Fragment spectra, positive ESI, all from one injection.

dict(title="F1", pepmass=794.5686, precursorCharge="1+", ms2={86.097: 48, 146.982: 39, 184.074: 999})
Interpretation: The ion is C43H82NNaO8P+. Class: Glycerophospholipids. Another ion of the same compound would help confirm this. Eluted at 611 s. Collision energy 27.5.
Peak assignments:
86.097 C5H12N+

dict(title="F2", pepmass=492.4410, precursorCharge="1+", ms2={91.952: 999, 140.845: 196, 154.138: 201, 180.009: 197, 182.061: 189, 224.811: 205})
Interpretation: Unknown. Eluted at 618 s. Collision energy 27.5.

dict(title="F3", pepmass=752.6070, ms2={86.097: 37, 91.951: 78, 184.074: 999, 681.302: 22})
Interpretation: Not annotated. Eluted at 622 s. Collision energy 27.5.

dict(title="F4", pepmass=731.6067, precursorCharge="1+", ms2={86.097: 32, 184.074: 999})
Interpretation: The ion is C41H84N2O6P+. Eluted at 627 s. Collision energy 27.5.
Peak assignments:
184.074 C5H15NO4P+

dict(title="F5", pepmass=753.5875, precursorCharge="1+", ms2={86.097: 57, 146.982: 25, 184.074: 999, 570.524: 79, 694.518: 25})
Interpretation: The ion is C41H83N2NaO6P+. Eluted at 632 s. Collision energy 27.5.
Peak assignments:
86.097 C5H12N+

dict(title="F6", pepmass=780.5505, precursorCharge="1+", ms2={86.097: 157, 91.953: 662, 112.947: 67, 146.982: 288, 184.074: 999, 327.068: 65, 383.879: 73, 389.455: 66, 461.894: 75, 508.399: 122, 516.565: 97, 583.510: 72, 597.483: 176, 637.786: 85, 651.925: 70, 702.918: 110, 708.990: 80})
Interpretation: Likely formula C44H78NO8P ([M+H]+, ion C44H79NO8P+). Class: Glycerophospholipids. Eluted at 648 s. Collision energy 27.5.
Peak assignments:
583.510 C39H67O3+
508.399 C30H54NO5+
184.074 C5H15NO4P+
86.097 C5H12N+

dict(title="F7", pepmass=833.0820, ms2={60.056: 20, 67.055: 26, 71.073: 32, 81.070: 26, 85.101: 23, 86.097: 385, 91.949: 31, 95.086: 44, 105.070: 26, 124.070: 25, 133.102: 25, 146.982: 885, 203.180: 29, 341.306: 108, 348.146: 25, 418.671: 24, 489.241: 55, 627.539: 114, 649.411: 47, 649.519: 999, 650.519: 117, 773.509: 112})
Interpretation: No confident match or formula. Eluted at 661 s. Collision energy 27.5.

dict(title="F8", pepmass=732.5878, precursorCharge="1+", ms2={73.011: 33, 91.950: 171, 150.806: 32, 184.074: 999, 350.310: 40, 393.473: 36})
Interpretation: Lipid: PC O-33:1 (C41H82NO7P, [M+H]+). Eluted at 667 s. Collision energy 27.5.
Peak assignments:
184.074 C5H15NO4P+

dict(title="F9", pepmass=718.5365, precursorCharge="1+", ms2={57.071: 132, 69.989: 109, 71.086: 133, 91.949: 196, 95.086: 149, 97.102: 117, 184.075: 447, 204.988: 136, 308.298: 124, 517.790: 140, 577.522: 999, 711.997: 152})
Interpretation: The ion is C39H77NO8P+. Eluted at 667 s. Collision energy 27.5.
Peak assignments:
577.522 C37H69O4+
308.298 C20H38NO+
97.102 C7H13+
95.086 C7H11+
71.086 C5H11+
57.071 C4H9+

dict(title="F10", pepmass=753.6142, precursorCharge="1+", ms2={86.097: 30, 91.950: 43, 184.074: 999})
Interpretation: Unknown. Eluted at 687 s. Collision energy 27.5.

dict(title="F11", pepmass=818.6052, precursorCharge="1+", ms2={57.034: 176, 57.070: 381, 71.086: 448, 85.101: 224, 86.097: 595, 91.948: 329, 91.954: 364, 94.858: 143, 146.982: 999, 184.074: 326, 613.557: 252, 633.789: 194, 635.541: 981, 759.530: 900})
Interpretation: Likely formula C46H86NO7P ([M+Na]+, ion C46H86NNaO7P+). Class: Glycerophospholipids. Eluted at 739 s. Collision energy 27.5.
Peak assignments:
759.530 C43H77NaO7P+
146.982 C2H5NaO4P+
86.097 C5H12N+
85.101 C6H13+
71.086 C5H11+
57.070 C4H9+
57.034 C3H5O+

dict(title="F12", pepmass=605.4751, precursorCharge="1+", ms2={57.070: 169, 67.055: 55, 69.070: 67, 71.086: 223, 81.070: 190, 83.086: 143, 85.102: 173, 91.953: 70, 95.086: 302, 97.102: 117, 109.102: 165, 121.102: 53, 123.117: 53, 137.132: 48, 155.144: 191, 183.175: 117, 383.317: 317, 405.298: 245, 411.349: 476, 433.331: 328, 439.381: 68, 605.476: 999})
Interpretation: Likely formula C35H66O6 ([M+Na]+, ion C35H66NaO6+). Class: Glycerolipids. Eluted at 748 s. Collision energy 27.5.
Peak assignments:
605.476 C35H66NaO6+ (precursor)
439.381 C27H51O4+
433.331 C25H46NaO4+
405.298 C23H42NaO4+
183.175 C12H23O+
155.144 C10H19O+
137.132 C10H17+
123.117 C9H15+
121.102 C9H13+
109.102 C8H13+
97.102 C7H13+
95.086 C7H11+
85.102 C6H13+
83.086 C6H11+
81.070 C6H9+
71.086 C5H11+
69.070 C5H9+
67.055 C5H7+
57.070 C4H9+

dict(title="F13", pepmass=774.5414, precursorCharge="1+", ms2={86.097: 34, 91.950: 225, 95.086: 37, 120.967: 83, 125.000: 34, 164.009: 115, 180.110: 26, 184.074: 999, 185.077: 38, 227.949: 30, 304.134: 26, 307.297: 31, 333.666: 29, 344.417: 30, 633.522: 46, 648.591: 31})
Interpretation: The ion is C43H78NNaO7P+. Class: Glycerophospholipids. Another ion of the same compound would help confirm this. Eluted at 748 s. Collision energy 27.5.
Peak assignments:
633.522 C41H70NaO3+
164.009 C2H8NNaO4P+

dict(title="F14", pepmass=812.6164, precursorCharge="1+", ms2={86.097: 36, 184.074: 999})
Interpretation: Likely formula C46H86NO8P ([M+H]+, ion C46H87NO8P+). Eluted at 754 s. Collision energy 27.5.
Peak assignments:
184.074 C5H15NO4P+

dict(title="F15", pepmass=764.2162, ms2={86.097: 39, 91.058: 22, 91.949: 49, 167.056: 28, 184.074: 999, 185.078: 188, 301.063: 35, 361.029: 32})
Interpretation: No annotation. Eluted at 757 s. Collision energy 27.5.

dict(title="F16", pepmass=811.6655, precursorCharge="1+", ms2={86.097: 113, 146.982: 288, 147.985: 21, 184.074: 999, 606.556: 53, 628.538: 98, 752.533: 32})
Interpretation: [M+H]+ of SM 42:3;O2, C47H91N2O6P. Eluted at 779 s. Collision energy 27.5.
Peak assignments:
184.074 C5H15NO4P+
86.097 C5H12N+

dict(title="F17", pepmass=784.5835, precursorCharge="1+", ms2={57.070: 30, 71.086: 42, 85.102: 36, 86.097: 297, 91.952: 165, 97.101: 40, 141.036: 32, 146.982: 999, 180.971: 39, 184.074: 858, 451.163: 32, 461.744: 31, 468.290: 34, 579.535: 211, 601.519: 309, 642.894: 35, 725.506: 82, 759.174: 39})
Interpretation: Best ion formula, uncertain: C42H84NNaO8P+. Class: Glycerophospholipids. Eluted at 782 s. Collision energy 27.5.
Peak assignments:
146.982 C2H5NaO4P+
97.101 C7H13+
86.097 C5H12N+
71.086 C5H11+

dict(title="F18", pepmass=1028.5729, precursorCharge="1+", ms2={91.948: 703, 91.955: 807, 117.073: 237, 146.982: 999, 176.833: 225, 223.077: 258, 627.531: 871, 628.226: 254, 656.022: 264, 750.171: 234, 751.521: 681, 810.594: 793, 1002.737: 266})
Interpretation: No confident match or formula. Eluted at 785 s. Collision energy 27.5.

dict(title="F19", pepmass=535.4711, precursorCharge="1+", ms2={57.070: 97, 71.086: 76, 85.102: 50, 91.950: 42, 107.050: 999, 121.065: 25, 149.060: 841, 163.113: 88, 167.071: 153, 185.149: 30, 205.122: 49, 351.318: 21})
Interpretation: The ion is best explained as C34H63O4+. Eluted at 866 s. Collision energy 27.5.
Peak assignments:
205.122 C13H17O2+
167.071 C9H11O3+
163.113 C11H15O+
149.060 C9H9O2+
107.050 C7H7O+
85.102 C6H13+
71.086 C5H11+
57.070 C4H9+

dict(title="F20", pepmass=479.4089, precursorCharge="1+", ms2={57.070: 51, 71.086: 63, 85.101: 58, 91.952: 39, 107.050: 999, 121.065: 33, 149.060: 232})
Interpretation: Precursor ion composition C30H55O4+; no structure assigned. Eluted at 870 s. Collision energy 27.5.
Peak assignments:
149.060 C9H9O2+
107.050 C7H7O+
85.101 C6H13+
71.086 C5H11+
57.070 C4H9+

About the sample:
MS platform: Thermo Q Exactive Orbitrap
Run type: pooled QC
Sample: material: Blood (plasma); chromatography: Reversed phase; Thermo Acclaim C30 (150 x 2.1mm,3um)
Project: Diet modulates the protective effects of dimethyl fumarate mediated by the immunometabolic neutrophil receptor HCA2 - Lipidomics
